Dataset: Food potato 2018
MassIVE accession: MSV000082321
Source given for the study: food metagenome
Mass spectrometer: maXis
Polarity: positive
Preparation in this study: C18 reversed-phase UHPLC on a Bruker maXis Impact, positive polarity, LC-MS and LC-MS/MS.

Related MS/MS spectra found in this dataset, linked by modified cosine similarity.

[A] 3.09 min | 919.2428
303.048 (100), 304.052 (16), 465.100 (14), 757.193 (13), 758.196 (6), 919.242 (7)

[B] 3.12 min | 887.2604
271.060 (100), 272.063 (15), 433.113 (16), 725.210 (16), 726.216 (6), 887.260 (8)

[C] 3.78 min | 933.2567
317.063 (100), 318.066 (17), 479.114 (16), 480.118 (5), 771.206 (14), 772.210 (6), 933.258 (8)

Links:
C vs A: delta m/z 14.014, +CH2
A vs B: delta m/z 31.982, +O2

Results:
C: [M]+ of Petunidin-3-coumaroyl rutinoside-5-glucoside (C43H49O23); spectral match. COc1cc(-c2[o+]c3cc(O)cc(OC4OC(CO)C(O)C(O)C4O)c3cc2OC2OC(COC3OC(C)C(OC(=O)C=Cc4ccc(O)cc4)C(O)C3O)C(O)C(O)C2O)cc(O)c1O Regioisomers cannot be ruled out by MS2. Class: Phenylpropanoids and polyketides > Flavonoids.
A: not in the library; C42H47O23+, related to C by -CH2. Most simply one CH2 fewer (demethylated form or lower homolog), position undetermined.
B: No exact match. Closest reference: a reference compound, COc1cc(-c2[o+]c3cccc(OC4OC(CO)C(O)C(O)C4O)c3cc2OC2OC(COC3OC(C)C(OC(=O)C=Cc4ccc(O)cc4)C(O)C3O)C(O)C(O)C2O)cc(O)c1O ([M]+ 917.2710), shifted by -30.0106 (-CH2O). That gives C42H47O21+.
